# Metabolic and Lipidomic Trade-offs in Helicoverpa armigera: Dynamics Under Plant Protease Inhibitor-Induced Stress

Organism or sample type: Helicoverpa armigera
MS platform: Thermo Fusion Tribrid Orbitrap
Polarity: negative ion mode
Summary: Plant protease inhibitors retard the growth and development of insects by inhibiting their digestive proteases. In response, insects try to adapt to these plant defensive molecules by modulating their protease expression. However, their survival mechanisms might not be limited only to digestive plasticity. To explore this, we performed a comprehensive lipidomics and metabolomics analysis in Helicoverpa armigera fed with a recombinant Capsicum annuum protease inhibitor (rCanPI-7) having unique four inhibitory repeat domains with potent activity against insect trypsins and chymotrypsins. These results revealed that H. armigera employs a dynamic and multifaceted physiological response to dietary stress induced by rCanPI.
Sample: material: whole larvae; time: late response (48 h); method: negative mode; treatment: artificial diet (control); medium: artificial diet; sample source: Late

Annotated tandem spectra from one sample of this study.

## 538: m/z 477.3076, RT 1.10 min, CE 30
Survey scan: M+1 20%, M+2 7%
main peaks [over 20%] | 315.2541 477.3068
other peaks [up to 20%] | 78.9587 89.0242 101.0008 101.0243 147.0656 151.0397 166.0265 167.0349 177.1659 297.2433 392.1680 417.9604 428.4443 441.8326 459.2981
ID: Likely formula C24H46O9 ([M-H]-, ion C24H45O9-). Estimated probability 0.96.
Structure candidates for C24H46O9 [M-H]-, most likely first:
  CC(C(=O)O)C(CCCCCCCCCCCC(C)(C)O)OC1OC(CO)C(O)C(O)C1O 6%
  CCCCCCCCC(O)C(CCCCCCCC(=O)O)OC1OC(CO)C(O)C(O)C1O (in silico) 3%
  CCCCCCCCC(OC1OC(CO)C(O)C(O)C1O)C(O)CCCCCCCC(=O)O (in silico) 3%
  none of these 88%
Peak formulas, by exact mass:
  477.3068 C24H45O9- precursor
  459.2981 C24H43O8-
  315.2541 C18H35O4-
  297.2433 C18H33O3-
  177.1659 C13H21-
  167.0349 C8H7O4-
  151.0397 C8H7O3-
  147.0656 C6H11O4-
  101.0243 C4H5O3-
  89.0242 C3H5O3-

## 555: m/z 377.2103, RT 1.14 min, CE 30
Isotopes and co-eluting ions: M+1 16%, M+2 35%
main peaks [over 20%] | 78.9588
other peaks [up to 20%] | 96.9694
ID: Likely formula C18H35O6P ([M-H]-, ion C18H34O6P-). Estimated probability 0.98.
Structure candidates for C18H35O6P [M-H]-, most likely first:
  12-phosphonooxy-(9E)-octadecenoate, CCCCCCC(CC=CCCCCCCCC(=O)O)OP(=O)(O)O 10%
  phosphono (Z,12R)-12-hydroxyoctadec-9-enoate, CCCCCCC(O)CC=CCCCCCCCC(=O)OP(=O)(O)O 9%
  none of these 81%
Peak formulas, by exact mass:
  96.9694 H2O4P-
  78.9588 O3P-

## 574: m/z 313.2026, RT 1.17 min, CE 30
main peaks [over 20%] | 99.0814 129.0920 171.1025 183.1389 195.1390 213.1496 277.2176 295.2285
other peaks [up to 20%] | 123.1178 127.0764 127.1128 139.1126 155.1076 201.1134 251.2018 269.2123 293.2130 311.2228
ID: The ion is C17H29O5-. Estimated probability 0.99.
Peak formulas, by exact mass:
  269.2123 C16H29O3-
  251.2018 C16H27O2-
  213.1496 C12H21O3-
  201.1134 C10H17O4-
  195.1390 C12H19O2-
  183.1389 C11H19O2-
  171.1025 C9H15O3-
  155.1076 C9H15O2-
  129.0920 C7H13O2-
  127.1128 C8H15O-
  127.0764 C7H11O2-
  123.1178 C9H15-
  99.0814 C6H11O-

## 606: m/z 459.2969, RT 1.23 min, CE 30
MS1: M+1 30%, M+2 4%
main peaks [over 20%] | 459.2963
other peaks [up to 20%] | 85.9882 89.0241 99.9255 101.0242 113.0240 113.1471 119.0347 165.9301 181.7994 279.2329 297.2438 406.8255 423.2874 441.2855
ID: Likely formula C24H44O8 ([M-H]-, ion C24H43O8-). Likely class: Fatty Acyls. Estimated probability 0.98.
Structure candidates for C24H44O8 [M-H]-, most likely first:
  17-hydroxyoctadec-9-enoic acid 17-O-glucoside, CC(CCCCCCC=CCCCCCCCC(=O)O)OC1OC(CO)C(O)C(O)C1O 13%
  18-hydroxyoctadec-9-enoic acid 18-O-glucoside, O=C(O)CCCCCCCC=CCCCCCCCCOC1OC(CO)C(O)C(O)C1O 8%
  CCCCCCC(CC=CCCCCCCCC(=O)O)OC1OC(CO)C(O)C(O)C1O (in silico) 6%
  none of these 73%
Peak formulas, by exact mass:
  459.2963 C24H43O8- precursor
  441.2855 C24H41O7-
  297.2438 C18H33O3-
  279.2329 C18H31O2-
  119.0347 C4H7O4-
  113.0240 C5H5O3-
  101.0242 C4H5O3-
  89.0241 C3H5O3-

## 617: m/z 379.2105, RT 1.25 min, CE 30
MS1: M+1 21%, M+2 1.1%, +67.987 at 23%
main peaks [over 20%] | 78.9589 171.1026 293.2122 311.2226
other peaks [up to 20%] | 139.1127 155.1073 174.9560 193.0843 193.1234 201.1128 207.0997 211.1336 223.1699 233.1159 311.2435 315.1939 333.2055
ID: The ion is C19H32NaO6-. This ion alone may not settle the call. Estimated probability 0.98.
Peak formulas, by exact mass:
  333.2055 C18H30NaO4-
  315.1939 C18H28NaO3-
  311.2226 C18H31O4-
  293.2122 C18H29O3-
  233.1159 C12H18NaO3-
  211.1336 C12H19O3-
  201.1128 C10H17O4-
  193.1234 C12H17O2-
  193.0843 C9H14NaO3-
  171.1026 C9H15O3-
  139.1127 C9H15O-

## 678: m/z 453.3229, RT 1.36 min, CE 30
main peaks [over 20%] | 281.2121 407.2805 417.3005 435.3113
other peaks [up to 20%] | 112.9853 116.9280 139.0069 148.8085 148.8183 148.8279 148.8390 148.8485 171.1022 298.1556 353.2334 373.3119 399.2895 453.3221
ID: Likely formula C26H46O6 ([M-H]-, ion C26H45O6-). Estimated probability 0.95.
Peak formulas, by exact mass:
  453.3221 C26H45O6- precursor
  435.3113 C26H43O5-
  417.3005 C26H41O4-
  407.2805 C24H39O5-
  399.2895 C26H39O3-
  373.3119 C25H41O2-
  353.2334 C20H33O5-
  281.2121 C17H29O3-
  171.1022 C9H15O3-

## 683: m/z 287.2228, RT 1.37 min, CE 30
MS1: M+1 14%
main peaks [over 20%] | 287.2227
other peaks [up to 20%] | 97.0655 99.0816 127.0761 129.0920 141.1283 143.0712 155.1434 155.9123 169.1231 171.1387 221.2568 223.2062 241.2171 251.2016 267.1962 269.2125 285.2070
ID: Level 3: related to the [M-H]- ion of 9,10-Dihydroxystearic acid, CCCCCCCCC(O)C(O)CCCCCCCC(=O)O, with -C2H4 (-28.0313 Da). 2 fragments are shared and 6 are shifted. Formula C16H32O4, [M-H]-. The formula is firmer than the structure.
Peak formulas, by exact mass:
  287.2227 C16H31O4- precursor
  269.2125 C16H29O3-
  251.2016 C16H27O2-
  171.1387 C10H19O2-
  143.0712 C7H11O3-
  141.1283 C9H17O-
  127.0761 C7H11O2-
  99.0816 C6H11O-

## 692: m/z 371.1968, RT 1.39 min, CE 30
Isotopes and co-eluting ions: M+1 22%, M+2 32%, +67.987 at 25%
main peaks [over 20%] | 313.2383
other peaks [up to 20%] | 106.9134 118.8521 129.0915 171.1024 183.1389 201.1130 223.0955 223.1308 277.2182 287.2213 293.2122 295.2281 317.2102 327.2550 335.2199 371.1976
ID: The ion is C18H33ClNaO4-. This ion alone may not settle the call. Estimated probability 0.96.
Peak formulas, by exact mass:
  371.1976 C18H33ClNaO4- precursor
  335.2199 C18H32NaO4-
  313.2383 C18H33O4-
  295.2281 C18H31O3-
  287.2213 C16H31O4-
  277.2182 C18H29O2-
  223.1308 C11H20NaO3-
  223.0955 C10H16NaO4-
  201.1130 C10H17O4-
  183.1389 C11H19O2-
  171.1024 C9H15O3-
  129.0915 C7H13O2-

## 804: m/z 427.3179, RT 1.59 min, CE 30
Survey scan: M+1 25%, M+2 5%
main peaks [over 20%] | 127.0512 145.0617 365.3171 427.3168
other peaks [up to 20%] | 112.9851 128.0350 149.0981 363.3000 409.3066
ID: Likely formula C23H44N2O5 ([M-H]-, ion C23H43N2O5-). Likely class: Carboxylic acids and derivatives. Estimated probability 0.99.
Structure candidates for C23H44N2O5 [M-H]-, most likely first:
  CCCCCCC(O)CCCCCCCCCCC(=O)NC(CCC(N)=O)C(=O)O (in silico) 7%
  CCCCCCCCC(O)CCCCCCCCC(=O)NC(CCC(N)=O)C(=O)O (in silico) 3%
  none of these 90%
Peak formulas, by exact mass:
  427.3168 C23H43N2O5- precursor
  409.3066 C23H41N2O4-
  365.3171 C22H41N2O2-
  363.3000 C22H39N2O2-
  149.0981 C10H13O-
  145.0617 C5H9N2O3-
  128.0350 C5H6NO3-
  127.0512 C5H7N2O2-

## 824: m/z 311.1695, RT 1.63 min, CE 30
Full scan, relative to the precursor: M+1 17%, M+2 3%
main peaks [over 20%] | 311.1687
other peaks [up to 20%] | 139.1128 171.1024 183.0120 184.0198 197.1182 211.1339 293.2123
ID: Likely formula C17H28O3S ([M-H]-, ion C17H27O3S-). Estimated probability 0.96.
Structure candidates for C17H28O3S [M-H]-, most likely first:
  4-undecan-2-ylbenzenesulfonic acid, CCCCCCCCCC(C)c1ccc(S(=O)(=O)O)cc1 8%
  4-undecan-3-ylbenzenesulfonic acid, CCCCCCCCC(CC)c1ccc(S(=O)(=O)O)cc1 6%
  none of these 86%
Peak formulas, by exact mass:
  311.1687 C17H27O3S- precursor
  211.1339 C12H19O3-
  197.1182 C11H17O3-
  184.0198 C8H8O3S-•
  183.0120 C8H7O3S-
  171.1024 C9H15O3-
  139.1128 C9H15O-

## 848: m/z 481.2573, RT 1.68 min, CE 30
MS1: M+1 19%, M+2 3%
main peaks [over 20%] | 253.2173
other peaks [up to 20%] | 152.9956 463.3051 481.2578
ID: lysophosphatidylglycerol; LPG 16:1; C22H43O9P; [M-H]-.
Peak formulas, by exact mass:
  481.2578 C22H42O9P- precursor
  253.2173 C16H29O2-
  152.9956 C3H6O5P-

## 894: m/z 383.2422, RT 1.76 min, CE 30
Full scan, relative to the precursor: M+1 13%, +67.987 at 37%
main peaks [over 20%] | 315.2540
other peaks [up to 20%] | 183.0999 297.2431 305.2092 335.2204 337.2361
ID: The ion is C19H36NaO6-. This ion alone may not settle the call. Estimated probability 0.98.
Peak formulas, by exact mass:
  337.2361 C18H34NaO4-
  335.2204 C18H32NaO4-
  315.2540 C18H35O4-

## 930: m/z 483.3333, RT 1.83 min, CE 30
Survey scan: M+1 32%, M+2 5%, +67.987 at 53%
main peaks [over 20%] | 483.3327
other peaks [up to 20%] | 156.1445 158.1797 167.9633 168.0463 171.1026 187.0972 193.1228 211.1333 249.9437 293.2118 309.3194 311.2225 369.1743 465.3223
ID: The ion is C27H47O7-. Estimated probability 0.96.
Peak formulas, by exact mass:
  483.3327 C27H47O7- precursor
  465.3223 C27H45O6-
  311.2225 C18H31O4-
  293.2118 C18H29O3-
  211.1333 C12H19O3-
  193.1228 C12H17O2-
  187.0972 C9H15O4-
  171.1026 C9H15O3-

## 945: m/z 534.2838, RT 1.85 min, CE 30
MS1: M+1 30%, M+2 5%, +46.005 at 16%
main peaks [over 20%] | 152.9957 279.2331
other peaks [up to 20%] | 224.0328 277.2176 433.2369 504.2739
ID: The ion is C23H46NNaO9P-. This ion alone may not settle the call. Estimated probability 0.95.
Peak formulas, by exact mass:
  504.2739 C22H44NNaO8P-
  433.2369 C21H38O7P-
  279.2331 C18H31O2-
  277.2176 C18H29O2-

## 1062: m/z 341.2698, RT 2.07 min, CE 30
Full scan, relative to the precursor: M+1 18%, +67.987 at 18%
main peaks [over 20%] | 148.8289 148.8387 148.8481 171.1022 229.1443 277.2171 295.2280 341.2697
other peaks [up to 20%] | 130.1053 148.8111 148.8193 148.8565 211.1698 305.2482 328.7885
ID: Likely formula C20H38O4 ([M-H]-, ion C20H37O4-). Estimated probability 0.96.
Structure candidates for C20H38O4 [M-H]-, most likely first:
  9-ethoxy-10-hydroxyoctadec-12-enoic acid, CCCCCC=CCC(O)C(CCCCCCCC(=O)O)OCC 18%
  10-ethoxy-13-hydroxyoctadec-11-enoic acid, CCCCCC(O)C=CC(CCCCCCCCC(=O)O)OCC 8%
  12-ethoxy-13-hydroxyoctadec-9-enoic acid, CCCCCC(O)C(CC=CCCCCCCCC(=O)O)OCC 4%
  none of these 70%
Peak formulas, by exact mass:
  341.2697 C20H37O4- precursor
  305.2482 C20H33O2-
  295.2280 C18H31O3-
  277.2171 C18H29O2-
  229.1443 C12H21O4-
  211.1698 C13H23O2-
  171.1022 C9H15O3-

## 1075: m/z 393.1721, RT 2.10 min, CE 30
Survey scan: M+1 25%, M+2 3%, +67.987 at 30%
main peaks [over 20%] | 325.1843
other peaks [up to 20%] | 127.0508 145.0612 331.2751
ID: Likely formula C18H30O3S ([M-H+HCOONa]-, ion C19H30NaO5S-). Likely class: Benzene and substituted derivatives. This ion alone may not settle the call. Estimated probability 0.93.
Peak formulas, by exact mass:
  325.1843 C18H29O3S-

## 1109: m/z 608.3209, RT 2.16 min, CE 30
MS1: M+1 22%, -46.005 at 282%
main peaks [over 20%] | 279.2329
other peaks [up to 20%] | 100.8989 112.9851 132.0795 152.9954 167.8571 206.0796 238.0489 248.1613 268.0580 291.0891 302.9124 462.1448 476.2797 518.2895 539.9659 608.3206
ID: The ion is C28H51NO11P-. This ion alone may not settle the call. Estimated probability 0.95.
Peak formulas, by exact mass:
  608.3206 C28H51NO11P- precursor
  518.2895 C25H45NO8P-
  476.2797 C23H43NO7P-
  279.2329 C18H31O2-
  268.0580 C8H15NO7P-
  238.0489 C7H13NO6P-
  152.9954 C3H6O5P-

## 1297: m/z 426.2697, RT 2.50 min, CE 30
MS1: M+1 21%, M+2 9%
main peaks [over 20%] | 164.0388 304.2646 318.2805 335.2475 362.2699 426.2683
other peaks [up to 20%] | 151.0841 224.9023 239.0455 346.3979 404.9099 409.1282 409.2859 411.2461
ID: Likely formula C23H41NO4S ([M-H]-, ion C23H40NO4S-). Estimated probability 0.93.
Peak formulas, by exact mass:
  426.2683 C23H40NO4S- precursor
  411.2461 C22H37NO4S-•
  362.2699 C22H36NO3-
  335.2475 C20H33NO3-•
  318.2805 C21H36NO-
  304.2646 C20H34NO-
  164.0388 C5H10NO3S-

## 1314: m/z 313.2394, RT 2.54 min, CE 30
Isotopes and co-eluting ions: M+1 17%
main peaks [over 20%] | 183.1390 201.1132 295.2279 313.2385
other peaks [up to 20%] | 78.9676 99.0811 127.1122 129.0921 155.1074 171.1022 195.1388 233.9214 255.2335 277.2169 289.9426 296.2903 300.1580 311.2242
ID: Likely formula C18H34O4 ([M-H]-, ion C18H33O4-). Estimated probability 0.97.
Peak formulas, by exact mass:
  313.2385 C18H33O4- precursor
  295.2279 C18H31O3-
  277.2169 C18H29O2-
  255.2335 C16H31O2-
  201.1132 C10H17O4-
  195.1388 C12H19O2-
  183.1390 C11H19O2-
  171.1022 C9H15O3-
  155.1074 C9H15O2-
  129.0921 C7H13O2-
  127.1122 C8H15O-
  99.0811 C6H11O-

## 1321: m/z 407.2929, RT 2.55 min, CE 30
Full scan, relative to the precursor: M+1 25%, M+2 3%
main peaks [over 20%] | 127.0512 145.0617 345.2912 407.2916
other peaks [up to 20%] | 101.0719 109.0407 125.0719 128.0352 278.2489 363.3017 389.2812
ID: The ion is C23H39N2O4-. Estimated probability 1.00.
Peak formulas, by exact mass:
  407.2916 C23H39N2O4- precursor
  389.2812 C23H37N2O3-
  363.3017 C22H39N2O2-
  345.2912 C22H37N2O-
  278.2489 C18H32NO-
  145.0617 C5H9N2O3-
  128.0352 C5H6NO3-
  127.0512 C5H7N2O2-
  109.0407 C5H5N2O-
  101.0719 C4H9N2O-

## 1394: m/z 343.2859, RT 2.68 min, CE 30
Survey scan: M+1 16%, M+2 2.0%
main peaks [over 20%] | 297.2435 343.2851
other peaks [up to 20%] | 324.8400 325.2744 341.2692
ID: Likely formula C20H40O4 ([M-H]-, ion C20H39O4-). Estimated probability 0.99.
Structure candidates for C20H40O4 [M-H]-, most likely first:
  9-ethoxy-10-hydroxyoctadecanoic acid, CCCCCCCCC(O)C(CCCCCCCC(=O)O)OCC 7%
  ethyl 10,18-dihydroxyoctadecanoate, CCOC(=O)CCCCCCCCC(O)CCCCCCCCO 5%
  CC(O)C(O)CCCCCCCCCCCCCCCCC(=O)O (in silico) 4%
  CCCCCCCCC(OCC)C(O)CCCCCCCC(=O)O (in silico) 3%
  none of these 81%
Peak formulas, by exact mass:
  343.2851 C20H39O4- precursor
  325.2744 C20H37O3-
  297.2435 C18H33O3-

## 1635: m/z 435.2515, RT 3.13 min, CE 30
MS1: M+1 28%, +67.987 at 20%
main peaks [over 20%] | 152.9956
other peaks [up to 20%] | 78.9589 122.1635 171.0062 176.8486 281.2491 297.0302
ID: The ion is C21H40O7P-. Possibly formed in the source. Estimated probability 1.00.
Peak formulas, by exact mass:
  281.2491 C18H33O2-
  152.9956 C3H6O5P-
  78.9589 O3P-

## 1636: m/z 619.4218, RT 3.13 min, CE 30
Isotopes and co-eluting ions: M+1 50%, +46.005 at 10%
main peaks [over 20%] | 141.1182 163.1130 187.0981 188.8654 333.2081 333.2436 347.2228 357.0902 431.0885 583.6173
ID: The ion is C36H59O8-. Estimated probability 0.97.
Structure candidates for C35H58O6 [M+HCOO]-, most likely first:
  Stigmasterol glucoside, CCC(C=CC(C)C1CCC2C3CC=C4CC(OC5OC(CO)C(O)C(O)C5O)CCC4(C)C3CCC12C)C(C)C 16%
  none of these 84%
Peak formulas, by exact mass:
  347.2228 C21H31O4-
  333.2436 C21H33O3-
  333.2081 C20H29O4-
  187.0981 C9H15O4-
  163.1130 C11H15O-

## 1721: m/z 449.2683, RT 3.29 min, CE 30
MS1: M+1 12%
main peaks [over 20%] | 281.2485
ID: Likely formula C22H43O7P ([M-H]-, ion C22H42O7P-). Likely class: Glycerophospholipids. Estimated probability 0.99.
Structure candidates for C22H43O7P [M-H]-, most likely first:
  CCCCCCCCC=CCCCCCCCC(=O)OCC(O)COP(=O)(O)OC 47%
  CCCCCCCCC=CCCCCCCCC(=O)OC(CO)COP(=O)(O)OC 17%
  (2-methoxy-3-phosphonooxypropyl) (Z)-octadec-9-enoate, CCCCCCCCC=CCCCCCCCC(=O)OCC(COP(=O)(O)O)OC 4%
  none of these 32%
Peak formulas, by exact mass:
  281.2485 C18H33O2-

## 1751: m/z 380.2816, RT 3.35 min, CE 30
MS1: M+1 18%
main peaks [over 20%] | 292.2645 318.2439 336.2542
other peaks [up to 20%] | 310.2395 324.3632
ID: The ion is C22H38NO4-. Estimated probability 0.99.
Peak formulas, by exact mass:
  336.2542 C20H34NO3-
  318.2439 C20H32NO2-
  310.2395 C18H32NO3-
  292.2645 C19H34NO-

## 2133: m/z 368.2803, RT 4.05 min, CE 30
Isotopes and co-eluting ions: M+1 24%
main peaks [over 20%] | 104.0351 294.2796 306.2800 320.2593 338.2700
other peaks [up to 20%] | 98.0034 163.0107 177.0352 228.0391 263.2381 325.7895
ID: Likely formula C21H39NO4 ([M-H]-, ion C21H38NO4-). Estimated probability 0.97.
Peak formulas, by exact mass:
  338.2700 C20H36NO3-
  320.2593 C20H34NO2-
  306.2800 C20H36NO-
  294.2796 C19H36NO-
  263.2381 C18H31O-
  104.0351 C3H6NO3-

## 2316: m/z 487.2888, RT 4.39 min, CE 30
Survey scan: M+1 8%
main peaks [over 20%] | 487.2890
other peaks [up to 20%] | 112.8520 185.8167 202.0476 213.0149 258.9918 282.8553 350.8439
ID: No annotation.

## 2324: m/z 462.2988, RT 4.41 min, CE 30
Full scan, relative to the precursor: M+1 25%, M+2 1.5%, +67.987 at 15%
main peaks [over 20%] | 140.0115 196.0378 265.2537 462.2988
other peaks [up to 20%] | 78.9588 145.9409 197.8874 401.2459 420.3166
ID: The ion is C23H45NO6P-. Estimated probability 0.99.
Peak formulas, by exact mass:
  462.2988 C23H45NO6P- precursor
  401.2459 C21H38O5P-
  265.2537 C18H33O-
  196.0378 C5H11NO5P-
  140.0115 C2H7NO4P-
  78.9588 O3P-

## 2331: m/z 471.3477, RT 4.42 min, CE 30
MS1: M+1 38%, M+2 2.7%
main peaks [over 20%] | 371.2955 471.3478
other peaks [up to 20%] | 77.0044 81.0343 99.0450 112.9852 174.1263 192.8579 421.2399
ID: The ion is C30H47O4-. Estimated probability 0.96.
Peak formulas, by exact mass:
  471.3478 C30H47O4- precursor
  371.2955 C25H39O2-
  99.0450 C5H7O2-
  81.0343 C5H5O-
